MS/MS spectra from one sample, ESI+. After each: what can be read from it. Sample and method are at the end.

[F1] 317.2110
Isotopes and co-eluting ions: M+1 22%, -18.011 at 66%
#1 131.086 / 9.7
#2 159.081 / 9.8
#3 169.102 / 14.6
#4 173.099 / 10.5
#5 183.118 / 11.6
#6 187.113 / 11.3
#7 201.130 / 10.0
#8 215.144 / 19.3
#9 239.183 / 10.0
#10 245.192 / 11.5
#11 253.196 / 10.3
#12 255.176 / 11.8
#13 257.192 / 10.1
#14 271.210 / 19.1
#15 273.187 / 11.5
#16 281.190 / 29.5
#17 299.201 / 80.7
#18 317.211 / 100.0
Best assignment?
Ion formula C20H29O3+; adduct and structure open. May be an in-source fragment. Eluted at 12.2 min. Energy setting: 32.
Peak assignments: 317.211: C20H29O3+ precursor; 299.201: C20H27O2+; 281.190: C20H25O+; 253.196: C19H25+; 215.144: C15H19O+; 187.113: C13H15O+; 159.081: C11H11O+; 131.086: C10H11+

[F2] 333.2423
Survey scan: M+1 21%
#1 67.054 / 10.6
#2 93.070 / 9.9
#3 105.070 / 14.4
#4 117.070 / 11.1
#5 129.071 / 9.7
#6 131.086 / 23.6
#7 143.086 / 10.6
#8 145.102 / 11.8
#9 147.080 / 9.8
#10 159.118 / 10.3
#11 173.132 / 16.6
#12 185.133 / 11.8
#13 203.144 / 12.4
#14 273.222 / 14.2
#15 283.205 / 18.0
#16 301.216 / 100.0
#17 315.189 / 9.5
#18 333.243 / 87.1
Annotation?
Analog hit: Prostaglandin A1 | CCCCCC(O)C=CC1C=CC(=O)C1CCCCCCC(=O)O | [M+H-H2O]+ | delta +14.0157 | +CH2. Ion formula C21H33O3+. Most simply one more CH2 (methylated form or homolog), position undetermined. The link is tentative. Eluted at 12.4 min. Energy setting: 32.
Peak assignments: 333.243: C21H33O3+ precursor; 301.216: C20H29O2+; 283.205: C20H27O+; 273.222: C19H29O+; 203.144: C14H19O+; 185.133: C14H17+; 173.132: C13H17+; 159.118: C12H15+; 147.080: C10H11O+; 145.102: C11H13+; 143.086: C11H11+; 131.086: C10H11+; 129.071: C10H9+; 117.070: C9H9+; 105.070: C8H9+; 93.070: C7H9+; 67.054: C5H7+

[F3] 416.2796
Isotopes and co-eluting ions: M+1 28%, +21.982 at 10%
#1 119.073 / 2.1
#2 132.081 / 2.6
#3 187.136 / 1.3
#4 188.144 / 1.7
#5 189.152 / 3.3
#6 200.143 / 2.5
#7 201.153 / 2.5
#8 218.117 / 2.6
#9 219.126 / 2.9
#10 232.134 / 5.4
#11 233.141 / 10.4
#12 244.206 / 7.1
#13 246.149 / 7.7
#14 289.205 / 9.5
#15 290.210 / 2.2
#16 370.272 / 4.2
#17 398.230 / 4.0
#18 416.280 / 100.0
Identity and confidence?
Ion formula C25H38NO4+; adduct and structure open. Eluted at 12.5 min. Energy setting: 32.
Peak assignments: 416.280: C25H38NO4+ precursor; 289.205: C18H27NO2+•; 246.149: C15H20NO2+; 244.206: C17H26N+; 233.141: C14H19NO2+•; 232.134: C14H18NO2+; 219.126: C13H17NO2+•; 218.117: C13H16NO2+; 200.143: C14H18N+; 189.152: C13H19N+•; 188.144: C13H18N+; 187.136: C13H17N+•; 132.081: C9H10N+; 119.073: C8H9N+•

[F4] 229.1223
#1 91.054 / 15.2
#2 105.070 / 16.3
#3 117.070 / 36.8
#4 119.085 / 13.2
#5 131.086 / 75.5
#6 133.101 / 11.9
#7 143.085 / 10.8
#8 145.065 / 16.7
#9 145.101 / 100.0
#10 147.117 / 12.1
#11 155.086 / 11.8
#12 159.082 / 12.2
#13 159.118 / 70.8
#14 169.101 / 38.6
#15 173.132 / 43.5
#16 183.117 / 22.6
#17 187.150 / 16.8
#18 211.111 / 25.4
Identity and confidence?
Ion formula C15H17O2+; adduct and structure open. Eluted at 12.2 min. Energy setting: 32.
Peak assignments: 183.117: C14H15+; 173.132: C13H17+; 169.101: C13H13+; 159.118: C12H15+; 155.086: C12H11+; 147.117: C11H15+; 145.101: C11H13+; 145.065: C10H9O+; 143.085: C11H11+; 133.101: C10H13+; 131.086: C10H11+; 119.085: C9H11+; 117.070: C9H9+; 105.070: C8H9+; 91.054: C7H7+

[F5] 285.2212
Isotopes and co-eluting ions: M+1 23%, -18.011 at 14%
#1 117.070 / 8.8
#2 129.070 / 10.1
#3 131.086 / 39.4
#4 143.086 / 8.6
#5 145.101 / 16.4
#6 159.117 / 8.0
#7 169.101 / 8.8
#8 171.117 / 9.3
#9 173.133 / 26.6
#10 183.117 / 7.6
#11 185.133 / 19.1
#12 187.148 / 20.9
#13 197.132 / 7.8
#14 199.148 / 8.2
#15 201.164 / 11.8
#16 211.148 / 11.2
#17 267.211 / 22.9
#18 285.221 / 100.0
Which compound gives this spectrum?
Ion formula C20H29O+; adduct and structure open. Eluted at 12.5 min. Energy setting: 32.
Peak assignments: 285.221: C20H29O+ precursor; 267.211: C20H27+; 211.148: C16H19+; 201.164: C15H21+; 199.148: C15H19+; 197.132: C15H17+; 187.148: C14H19+; 185.133: C14H17+; 183.117: C14H15+; 173.133: C13H17+; 171.117: C13H15+; 169.101: C13H13+; 159.117: C12H15+; 145.101: C11H13+; 143.086: C11H11+; 131.086: C10H11+; 129.070: C10H9+; 117.070: C9H9+

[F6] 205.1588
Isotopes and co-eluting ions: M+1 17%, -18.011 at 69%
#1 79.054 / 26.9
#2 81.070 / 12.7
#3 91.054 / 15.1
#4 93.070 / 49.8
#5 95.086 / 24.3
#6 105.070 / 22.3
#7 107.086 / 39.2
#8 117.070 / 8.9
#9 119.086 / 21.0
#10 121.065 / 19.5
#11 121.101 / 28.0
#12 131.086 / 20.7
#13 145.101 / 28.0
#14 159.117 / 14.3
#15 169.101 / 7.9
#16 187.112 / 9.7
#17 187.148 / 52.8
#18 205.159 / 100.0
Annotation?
Ion formula C14H21O+; adduct and structure open. Eluted at 12.5 min. Energy setting: 32.
Peak assignments: 205.159: C14H21O+ precursor; 187.148: C14H19+; 159.117: C12H15+; 145.101: C11H13+; 131.086: C10H11+; 121.101: C9H13+; 121.065: C8H9O+; 119.086: C9H11+; 117.070: C9H9+; 107.086: C8H11+; 105.070: C8H9+; 95.086: C7H11+; 93.070: C7H9+; 91.054: C7H7+; 81.070: C6H9+; 79.054: C6H7+

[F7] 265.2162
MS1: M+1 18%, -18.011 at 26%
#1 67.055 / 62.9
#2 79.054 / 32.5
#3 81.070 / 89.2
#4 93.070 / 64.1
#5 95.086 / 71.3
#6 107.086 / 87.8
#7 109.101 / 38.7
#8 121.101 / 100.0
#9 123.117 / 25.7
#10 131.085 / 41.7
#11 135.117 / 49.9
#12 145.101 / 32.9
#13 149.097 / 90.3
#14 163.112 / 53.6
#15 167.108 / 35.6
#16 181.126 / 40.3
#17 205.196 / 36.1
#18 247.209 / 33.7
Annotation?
No annotation. Eluted at 12.3 min. Energy setting: 32.

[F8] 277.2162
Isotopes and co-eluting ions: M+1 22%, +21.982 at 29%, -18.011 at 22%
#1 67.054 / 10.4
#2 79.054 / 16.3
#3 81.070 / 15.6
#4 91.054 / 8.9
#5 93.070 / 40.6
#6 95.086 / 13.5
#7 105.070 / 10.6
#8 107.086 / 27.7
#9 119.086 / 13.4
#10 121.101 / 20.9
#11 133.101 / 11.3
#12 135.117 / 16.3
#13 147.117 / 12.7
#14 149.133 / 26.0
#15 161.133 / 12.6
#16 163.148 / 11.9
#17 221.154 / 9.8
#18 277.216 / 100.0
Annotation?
Ion formula C18H29O2+; adduct and structure open. Eluted at 12.4 min. Energy setting: 32.
Peak assignments: 277.216: C18H29O2+ precursor; 221.154: C14H21O2+; 163.148: C12H19+; 161.133: C12H17+; 149.133: C11H17+; 147.117: C11H15+; 135.117: C10H15+; 133.101: C10H13+; 121.101: C9H13+; 119.086: C9H11+; 107.086: C8H11+; 105.070: C8H9+; 95.086: C7H11+; 93.070: C7H9+; 91.054: C7H7+; 81.070: C6H9+; 79.054: C6H7+; 67.054: C5H7+

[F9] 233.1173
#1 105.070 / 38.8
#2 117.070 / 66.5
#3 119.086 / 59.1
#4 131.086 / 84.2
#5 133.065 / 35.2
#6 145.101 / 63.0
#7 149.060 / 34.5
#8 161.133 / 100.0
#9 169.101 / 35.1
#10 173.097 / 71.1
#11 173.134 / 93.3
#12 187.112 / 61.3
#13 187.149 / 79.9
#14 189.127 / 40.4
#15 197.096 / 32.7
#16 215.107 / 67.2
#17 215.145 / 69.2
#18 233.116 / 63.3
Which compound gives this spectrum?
Ion formula C14H17O3+; adduct and structure open. Eluted at 12.2 min. Energy setting: 32.
Peak assignments: 233.116: C14H17O3+ precursor; 215.107: C14H15O2+; 197.096: C14H13O+; 189.127: C13H17O+; 187.112: C13H15O+; 173.097: C12H13O+; 169.101: C13H13+; 161.133: C12H17+; 149.060: C9H9O2+; 145.101: C11H13+; 133.065: C9H9O+; 131.086: C10H11+; 119.086: C9H11+; 117.070: C9H9+; 105.070: C8H9+

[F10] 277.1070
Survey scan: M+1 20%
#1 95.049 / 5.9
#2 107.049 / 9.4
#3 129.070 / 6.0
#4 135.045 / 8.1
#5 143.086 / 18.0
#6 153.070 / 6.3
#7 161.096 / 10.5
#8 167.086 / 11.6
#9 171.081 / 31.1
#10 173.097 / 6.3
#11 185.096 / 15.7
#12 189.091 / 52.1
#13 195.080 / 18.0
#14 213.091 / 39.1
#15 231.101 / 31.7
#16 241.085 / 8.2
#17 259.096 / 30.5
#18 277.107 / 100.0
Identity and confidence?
C15H17O5+; most likely C15H16O5 as [M+H]+. No structure assigned. Eluted at 12.3 min. Energy setting: 32.
Peak assignments: 277.107: C15H17O5+ precursor; 259.096: C15H15O4+; 231.101: C14H15O3+; 213.091: C14H13O2+; 195.080: C14H11O+; 189.091: C12H13O2+; 185.096: C13H13O+; 173.097: C12H13O+; 171.081: C12H11O+; 167.086: C13H11+; 161.096: C11H13O+; 153.070: C12H9+; 143.086: C11H11+; 135.045: C8H7O2+; 129.070: C10H9+; 107.049: C7H7O+; 95.049: C6H7O+

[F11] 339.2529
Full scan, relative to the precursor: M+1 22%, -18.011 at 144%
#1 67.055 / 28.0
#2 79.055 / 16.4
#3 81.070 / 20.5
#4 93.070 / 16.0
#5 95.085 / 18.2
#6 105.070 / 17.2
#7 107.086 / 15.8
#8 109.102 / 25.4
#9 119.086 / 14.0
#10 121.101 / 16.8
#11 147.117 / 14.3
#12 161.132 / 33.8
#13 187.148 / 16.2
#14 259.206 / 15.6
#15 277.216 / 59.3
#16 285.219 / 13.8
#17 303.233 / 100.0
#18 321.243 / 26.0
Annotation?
Ion formula C20H35O4+; adduct and structure open. Eluted at 12.5 min. Energy setting: 32.
Peak assignments: 321.243: C20H33O3+; 303.233: C20H31O2+; 277.216: C18H29O2+; 259.206: C18H27O+; 161.132: C12H17+; 147.117: C11H15+; 121.101: C9H13+; 119.086: C9H11+; 109.102: C8H13+; 107.086: C8H11+; 105.070: C8H9+; 95.085: C7H11+; 93.070: C7H9+; 81.070: C6H9+; 79.055: C6H7+; 67.055: C5H7+

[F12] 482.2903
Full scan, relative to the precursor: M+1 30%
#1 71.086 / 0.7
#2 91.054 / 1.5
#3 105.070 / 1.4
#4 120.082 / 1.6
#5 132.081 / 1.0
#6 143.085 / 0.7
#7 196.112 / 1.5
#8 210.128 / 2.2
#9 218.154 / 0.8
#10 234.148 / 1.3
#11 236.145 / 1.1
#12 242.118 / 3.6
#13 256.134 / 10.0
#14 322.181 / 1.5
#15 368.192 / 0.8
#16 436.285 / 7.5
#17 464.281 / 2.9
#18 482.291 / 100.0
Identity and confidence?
Ion formula C29H40NO5+; adduct and structure open. Eluted at 12.3 min. Energy setting: 32.
Peak assignments: 482.291: C29H40NO5+ precursor; 464.281: C29H38NO4+; 436.285: C28H38NO3+; 322.181: C21H24NO2+; 256.134: C16H18NO2+; 242.118: C15H16NO2+; 218.154: C14H20NO+; 210.128: C15H16N+; 196.112: C14H14N+; 132.081: C9H10N+; 120.082: C8H10N+; 105.070: C8H9+; 91.054: C7H7+; 71.086: C5H11+

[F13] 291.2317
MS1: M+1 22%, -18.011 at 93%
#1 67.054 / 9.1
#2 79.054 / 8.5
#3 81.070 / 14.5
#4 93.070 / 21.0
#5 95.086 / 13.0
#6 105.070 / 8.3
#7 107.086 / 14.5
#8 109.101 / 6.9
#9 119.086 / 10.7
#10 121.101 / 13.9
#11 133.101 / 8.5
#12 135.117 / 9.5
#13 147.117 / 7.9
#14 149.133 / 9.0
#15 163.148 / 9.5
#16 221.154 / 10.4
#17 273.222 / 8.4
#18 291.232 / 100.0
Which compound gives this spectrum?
Ion formula C19H31O2+; adduct and structure open. Eluted at 12.4 min. Energy setting: 32.
Peak assignments: 291.232: C19H31O2+ precursor; 273.222: C19H29O+; 221.154: C14H21O2+; 163.148: C12H19+; 149.133: C11H17+; 147.117: C11H15+; 135.117: C10H15+; 133.101: C10H13+; 121.101: C9H13+; 119.086: C9H11+; 109.101: C8H13+; 107.086: C8H11+; 105.070: C8H9+; 95.086: C7H11+; 93.070: C7H9+; 81.070: C6H9+; 79.054: C6H7+; 67.054: C5H7+

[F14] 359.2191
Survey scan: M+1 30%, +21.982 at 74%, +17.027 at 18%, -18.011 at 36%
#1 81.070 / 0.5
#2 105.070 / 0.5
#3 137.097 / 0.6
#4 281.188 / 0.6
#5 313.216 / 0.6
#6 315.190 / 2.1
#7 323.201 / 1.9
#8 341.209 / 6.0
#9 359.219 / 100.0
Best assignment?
Ion formula C20H32NaO4+; adduct and structure open. Eluted at 12.4 min. Energy setting: 32.
Possible structures for C20H32O4 [M+Na]+ (probability): CC(C)=CCCC(=CCCC(C)=CCCC(=CCO)CO)C(=O)O 28%; other 72%
Peak assignments: 359.219: C20H32NaO4+ precursor; 341.209: C20H30NaO3+; 281.188: C18H26NaO+; 137.097: C9H13O+; 105.070: C8H9+; 81.070: C6H9+

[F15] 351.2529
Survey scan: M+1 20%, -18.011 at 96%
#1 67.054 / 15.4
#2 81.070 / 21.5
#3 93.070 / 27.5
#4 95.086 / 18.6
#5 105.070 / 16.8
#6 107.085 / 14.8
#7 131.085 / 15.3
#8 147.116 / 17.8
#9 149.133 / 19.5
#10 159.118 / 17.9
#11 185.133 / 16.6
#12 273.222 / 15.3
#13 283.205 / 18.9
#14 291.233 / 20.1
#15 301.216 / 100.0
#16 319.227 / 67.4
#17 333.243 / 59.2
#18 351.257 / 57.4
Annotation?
No annotation. Eluted at 12.4 min. Energy setting: 32.

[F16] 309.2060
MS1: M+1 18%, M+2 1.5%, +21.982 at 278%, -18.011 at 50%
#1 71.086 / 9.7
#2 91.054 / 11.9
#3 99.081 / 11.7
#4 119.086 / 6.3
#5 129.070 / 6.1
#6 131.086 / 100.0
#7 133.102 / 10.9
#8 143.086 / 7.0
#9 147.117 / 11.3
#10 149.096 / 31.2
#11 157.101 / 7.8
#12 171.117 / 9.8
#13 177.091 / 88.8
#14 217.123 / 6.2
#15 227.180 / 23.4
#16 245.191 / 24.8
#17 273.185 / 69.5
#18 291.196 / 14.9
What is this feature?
Ion formula C18H29O4+; adduct and structure open. Eluted at 12.3 min. Energy setting: 32.
Peak assignments: 291.196: C18H27O3+; 273.185: C18H25O2+; 245.191: C17H25O+; 227.180: C17H23+; 177.091: C11H13O2+; 157.101: C12H13+; 149.096: C10H13O+; 147.117: C11H15+; 143.086: C11H11+; 133.102: C10H13+; 131.086: C10H11+; 129.070: C10H9+; 119.086: C9H11+; 99.081: C6H11O+; 91.054: C7H7+; 71.086: C5H11+

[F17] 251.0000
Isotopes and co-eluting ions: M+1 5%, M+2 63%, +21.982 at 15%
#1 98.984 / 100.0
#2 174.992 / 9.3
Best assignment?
C6H14Cl2O4P+; most likely C6H13Cl2O4P as [M+H]+. No structure assigned. Eluted at 12.4 min. Energy setting: 32.
Possible structures for C6H13Cl2O4P [M+H]+ (probability): Bis-(1-chloro-2-propyl) phosphate, CC(CCl)OP(=O)(O)OC(C)CCl 48%; other 52%

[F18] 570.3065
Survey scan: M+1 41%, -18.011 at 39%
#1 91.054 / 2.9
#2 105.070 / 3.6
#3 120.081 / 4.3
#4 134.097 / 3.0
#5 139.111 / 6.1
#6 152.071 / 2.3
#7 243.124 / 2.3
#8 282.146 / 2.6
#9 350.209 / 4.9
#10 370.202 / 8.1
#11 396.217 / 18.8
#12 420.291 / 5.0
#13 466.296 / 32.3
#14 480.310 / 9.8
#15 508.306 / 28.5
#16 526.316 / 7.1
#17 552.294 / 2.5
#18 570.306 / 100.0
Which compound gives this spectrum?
Level 4: C32H43NO8 | [M+H]+. Eluted at 12.2 min. Energy setting: 32.
Peak assignments: 570.306: C32H44NO8+ precursor; 526.316: C31H44NO6+; 508.306: C31H42NO5+; 480.310: C30H42NO4+; 466.296: C29H40NO4+; 420.291: C28H38NO2+; 396.217: C24H30NO4+; 370.202: C22H28NO4+; 350.209: C20H30O5+•; 152.071: C8H10NO2+; 139.111: C9H15O+; 134.097: C9H12N+; 120.081: C8H10N+; 105.070: C8H9+; 91.054: C7H7+

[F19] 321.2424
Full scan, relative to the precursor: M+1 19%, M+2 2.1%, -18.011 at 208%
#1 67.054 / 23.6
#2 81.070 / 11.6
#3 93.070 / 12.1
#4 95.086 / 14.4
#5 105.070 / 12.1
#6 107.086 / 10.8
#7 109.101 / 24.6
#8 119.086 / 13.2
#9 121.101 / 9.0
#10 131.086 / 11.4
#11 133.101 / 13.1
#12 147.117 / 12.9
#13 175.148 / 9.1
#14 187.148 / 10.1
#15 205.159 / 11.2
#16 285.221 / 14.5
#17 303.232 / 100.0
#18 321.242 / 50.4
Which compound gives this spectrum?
Ion formula C20H33O3+; adduct and structure open. Eluted at 12.5 min. Energy setting: 32.
Peak assignments: 321.242: C20H33O3+ precursor; 303.232: C20H31O2+; 285.221: C20H29O+; 205.159: C14H21O+; 187.148: C14H19+; 175.148: C13H19+; 147.117: C11H15+; 133.101: C10H13+; 131.086: C10H11+; 121.101: C9H13+; 119.086: C9H11+; 109.101: C8H13+; 107.086: C8H11+; 105.070: C8H9+; 95.086: C7H11+; 93.070: C7H9+; 81.070: C6H9+; 67.054: C5H7+

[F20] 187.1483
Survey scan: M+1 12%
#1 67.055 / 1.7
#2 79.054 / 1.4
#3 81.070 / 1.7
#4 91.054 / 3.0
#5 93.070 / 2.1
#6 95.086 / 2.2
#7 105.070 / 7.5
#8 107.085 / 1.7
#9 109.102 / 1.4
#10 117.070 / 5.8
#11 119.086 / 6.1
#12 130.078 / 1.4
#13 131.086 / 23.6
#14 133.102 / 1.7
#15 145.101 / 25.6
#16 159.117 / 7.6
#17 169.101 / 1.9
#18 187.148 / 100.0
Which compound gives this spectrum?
Ion formula C14H19+; adduct and structure open. Eluted at 12.5 min. Energy setting: 32.
Peak assignments: 187.148: C14H19+ precursor; 159.117: C12H15+; 145.101: C11H13+; 133.102: C10H13+; 131.086: C10H11+; 119.086: C9H11+; 117.070: C9H9+; 109.102: C8H13+; 107.085: C8H11+; 105.070: C8H9+; 95.086: C7H11+; 93.070: C7H9+; 91.054: C7H7+; 81.070: C6H9+; 79.054: C6H7+; 67.055: C5H7+

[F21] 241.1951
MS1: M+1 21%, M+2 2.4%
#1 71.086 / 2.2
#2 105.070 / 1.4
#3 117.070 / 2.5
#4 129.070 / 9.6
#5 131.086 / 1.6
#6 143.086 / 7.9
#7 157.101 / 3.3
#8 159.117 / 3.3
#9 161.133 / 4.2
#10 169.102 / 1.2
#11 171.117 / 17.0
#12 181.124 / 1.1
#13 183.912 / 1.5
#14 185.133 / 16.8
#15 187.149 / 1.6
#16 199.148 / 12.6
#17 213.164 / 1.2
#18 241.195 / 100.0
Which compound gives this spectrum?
Ion formula C18H25+; adduct and structure open. Eluted at 12.5 min. Energy setting: 32.
Peak assignments: 241.195: C18H25+ precursor; 213.164: C16H21+; 199.148: C15H19+; 187.149: C14H19+; 185.133: C14H17+; 171.117: C13H15+; 169.102: C13H13+; 161.133: C12H17+; 159.117: C12H15+; 157.101: C12H13+; 143.086: C11H11+; 131.086: C10H11+; 129.070: C10H9+; 117.070: C9H9+; 105.070: C8H9+; 71.086: C5H11+

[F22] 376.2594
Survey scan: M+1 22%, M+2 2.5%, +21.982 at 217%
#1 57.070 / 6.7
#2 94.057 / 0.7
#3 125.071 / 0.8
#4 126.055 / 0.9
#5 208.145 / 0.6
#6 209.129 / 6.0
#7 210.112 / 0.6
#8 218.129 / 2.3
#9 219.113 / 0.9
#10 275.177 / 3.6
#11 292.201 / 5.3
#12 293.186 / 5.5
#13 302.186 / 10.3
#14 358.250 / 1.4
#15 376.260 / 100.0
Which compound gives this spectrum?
Ion formula C21H34N3O3+; adduct and structure open. Eluted at 12.4 min. Energy setting: 32.
Peak assignments: 376.260: C21H34N3O3+ precursor; 358.250: C21H32N3O2+; 302.186: C17H24N3O2+; 293.186: C16H25N2O3+; 292.201: C16H26N3O2+; 275.177: C16H23N2O2+; 219.113: C12H15N2O2+; 218.129: C12H16N3O+; 210.112: C11H16NO3+; 209.129: C11H17N2O2+; 208.145: C11H18N3O+; 126.055: C6H8NO2+; 125.071: C6H9N2O+; 57.070: C4H9+

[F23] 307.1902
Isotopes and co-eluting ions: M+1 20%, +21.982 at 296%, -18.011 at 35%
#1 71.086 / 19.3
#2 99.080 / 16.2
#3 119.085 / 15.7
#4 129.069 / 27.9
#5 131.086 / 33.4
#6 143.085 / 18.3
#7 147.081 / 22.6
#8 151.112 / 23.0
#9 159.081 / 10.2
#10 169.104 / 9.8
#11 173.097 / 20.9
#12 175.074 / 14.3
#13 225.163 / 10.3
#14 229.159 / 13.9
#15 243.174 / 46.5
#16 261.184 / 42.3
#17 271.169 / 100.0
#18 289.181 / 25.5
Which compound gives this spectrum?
Ion formula C18H27O4+; adduct and structure open. Eluted at 12.2 min. Energy setting: 32.
Possible structures for C18H28O5 [M+H-H2O]+ (probability): CCCCCC(=O)CCC1C(=O)CC(O)C1CC=CCC(=O)O 14%; other 86%
Peak assignments: 289.181: C18H25O3+; 271.169: C18H23O2+; 243.174: C17H23O+; 229.159: C16H21O+; 173.097: C12H13O+; 159.081: C11H11O+; 151.112: C10H15O+; 147.081: C10H11O+; 143.085: C11H11+; 131.086: C10H11+; 119.085: C9H11+; 99.080: C6H11O+; 71.086: C5H11+

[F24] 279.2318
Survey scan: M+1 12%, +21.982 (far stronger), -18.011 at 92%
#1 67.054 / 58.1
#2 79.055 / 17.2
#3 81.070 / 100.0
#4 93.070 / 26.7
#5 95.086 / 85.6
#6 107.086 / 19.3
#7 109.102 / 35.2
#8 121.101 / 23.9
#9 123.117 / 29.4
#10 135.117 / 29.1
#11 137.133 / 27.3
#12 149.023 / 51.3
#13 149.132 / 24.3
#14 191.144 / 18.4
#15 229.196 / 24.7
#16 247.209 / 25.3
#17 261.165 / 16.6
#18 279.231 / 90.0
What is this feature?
Ion formula C18H31O2+; adduct and structure open. Eluted at 12.4 min. Energy setting: 32.
Peak assignments: 279.231: C18H31O2+ precursor; 229.196: C17H25+; 149.132: C11H17+; 137.133: C10H17+; 135.117: C10H15+; 123.117: C9H15+; 121.101: C9H13+; 109.102: C8H13+; 107.086: C8H11+; 95.086: C7H11+; 93.070: C7H9+; 81.070: C6H9+; 79.055: C6H7+; 67.054: C5H7+

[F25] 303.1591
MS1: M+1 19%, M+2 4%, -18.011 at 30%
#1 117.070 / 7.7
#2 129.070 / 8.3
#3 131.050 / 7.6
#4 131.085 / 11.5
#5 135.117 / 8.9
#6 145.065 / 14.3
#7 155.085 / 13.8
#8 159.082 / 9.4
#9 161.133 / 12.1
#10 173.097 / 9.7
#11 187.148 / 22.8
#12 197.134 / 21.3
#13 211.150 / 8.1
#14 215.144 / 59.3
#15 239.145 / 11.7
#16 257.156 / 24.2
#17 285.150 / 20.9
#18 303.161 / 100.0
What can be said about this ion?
Ion formula C18H23O4+; adduct and structure open. Eluted at 12.4 min. Energy setting: 32.
Peak assignments: 303.161: C18H23O4+ precursor; 285.150: C18H21O3+; 215.144: C15H19O+; 187.148: C14H19+; 161.133: C12H17+; 155.085: C12H11+; 145.065: C10H9O+; 135.117: C10H15+; 131.085: C10H11+; 131.050: C9H7O+; 129.070: C10H9+; 117.070: C9H9+

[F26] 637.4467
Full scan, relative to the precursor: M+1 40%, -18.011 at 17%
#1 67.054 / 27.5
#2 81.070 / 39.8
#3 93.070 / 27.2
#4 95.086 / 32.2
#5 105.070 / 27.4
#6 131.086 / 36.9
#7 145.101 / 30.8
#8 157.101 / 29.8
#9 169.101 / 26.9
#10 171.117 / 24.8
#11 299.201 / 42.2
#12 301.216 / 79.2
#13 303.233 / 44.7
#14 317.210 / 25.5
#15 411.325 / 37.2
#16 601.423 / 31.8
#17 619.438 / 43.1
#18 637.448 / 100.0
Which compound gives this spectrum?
Best ion formula, uncertain: C40H61O6+. This ion alone may not settle the call. Eluted at 12.4 min. Energy setting: 32.
Peak assignments: 637.448: C40H61O6+ precursor; 619.438: C40H59O5+; 411.325: C28H43O2+; 303.233: C20H31O2+; 301.216: C20H29O2+; 299.201: C20H27O2+; 171.117: C13H15+; 169.101: C13H13+; 157.101: C12H13+; 145.101: C11H13+; 131.086: C10H11+; 105.070: C8H9+; 95.086: C7H11+; 93.070: C7H9+; 81.070: C6H9+; 67.054: C5H7+

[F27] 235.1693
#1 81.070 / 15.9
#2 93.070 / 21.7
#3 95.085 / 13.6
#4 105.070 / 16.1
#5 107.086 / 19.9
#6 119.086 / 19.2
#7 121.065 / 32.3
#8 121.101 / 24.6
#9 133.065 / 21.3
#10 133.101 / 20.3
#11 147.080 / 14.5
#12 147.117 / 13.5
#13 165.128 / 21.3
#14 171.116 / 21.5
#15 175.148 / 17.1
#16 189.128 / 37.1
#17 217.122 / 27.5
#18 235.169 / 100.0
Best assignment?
Ion formula C15H23O2+; adduct and structure open. Eluted at 12.4 min. Energy setting: 32.
Peak assignments: 235.169: C15H23O2+ precursor; 189.128: C13H17O+; 175.148: C13H19+; 171.116: C13H15+; 165.128: C11H17O+; 147.117: C11H15+; 147.080: C10H11O+; 133.101: C10H13+; 133.065: C9H9O+; 121.101: C9H13+; 121.065: C8H9O+; 119.086: C9H11+; 107.086: C8H11+; 105.070: C8H9+; 95.085: C7H11+; 93.070: C7H9+; 81.070: C6H9+

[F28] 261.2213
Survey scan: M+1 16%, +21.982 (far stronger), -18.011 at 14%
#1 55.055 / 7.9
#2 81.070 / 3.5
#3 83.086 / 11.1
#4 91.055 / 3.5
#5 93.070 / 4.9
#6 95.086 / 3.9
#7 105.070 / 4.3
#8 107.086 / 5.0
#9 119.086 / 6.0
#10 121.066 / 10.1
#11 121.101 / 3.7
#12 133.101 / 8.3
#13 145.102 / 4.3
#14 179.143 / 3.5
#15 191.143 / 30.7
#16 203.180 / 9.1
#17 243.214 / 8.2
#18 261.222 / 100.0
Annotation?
Ion formula C18H29O+; adduct and structure open. Eluted at 12.4 min. Energy setting: 32.
Peak assignments: 261.222: C18H29O+ precursor; 203.180: C15H23+; 191.143: C13H19O+; 179.143: C12H19O+; 145.102: C11H13+; 133.101: C10H13+; 121.101: C9H13+; 121.066: C8H9O+; 119.086: C9H11+; 107.086: C8H11+; 105.070: C8H9+; 95.086: C7H11+; 93.070: C7H9+; 91.055: C7H7+; 83.086: C6H11+; 81.070: C6H9+; 55.055: C4H7+

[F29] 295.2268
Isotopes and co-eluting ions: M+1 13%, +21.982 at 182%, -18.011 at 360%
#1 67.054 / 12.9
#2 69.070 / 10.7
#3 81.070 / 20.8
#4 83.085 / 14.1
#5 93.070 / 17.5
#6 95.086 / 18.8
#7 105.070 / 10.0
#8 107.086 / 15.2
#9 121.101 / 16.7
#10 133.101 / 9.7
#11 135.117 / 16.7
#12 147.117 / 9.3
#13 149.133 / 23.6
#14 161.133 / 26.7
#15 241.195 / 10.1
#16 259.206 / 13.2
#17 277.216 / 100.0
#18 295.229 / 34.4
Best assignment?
Ion formula C18H31O3+; adduct and structure open. Eluted at 12.5 min. Energy setting: 32.
Peak assignments: 295.229: C18H31O3+ precursor; 277.216: C18H29O2+; 259.206: C18H27O+; 241.195: C18H25+; 161.133: C12H17+; 149.133: C11H17+; 147.117: C11H15+; 135.117: C10H15+; 133.101: C10H13+; 121.101: C9H13+; 107.086: C8H11+; 105.070: C8H9+; 95.086: C7H11+; 93.070: C7H9+; 83.085: C6H11+; 81.070: C6H9+; 69.070: C5H9+; 67.054: C5H7+

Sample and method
Source: Homo sapiens
MS platform: Thermo Q Exactive HF-X Orbitrap
Clinical group: low semen quality
Material: seminal plasma
Birth outcome: Live birth
This injection: seminal quality: LSQ; chromatography: Reversed phase; Acquity UPLC HSS T3 C18 (100 x 2.1mm, 1.8um)
Data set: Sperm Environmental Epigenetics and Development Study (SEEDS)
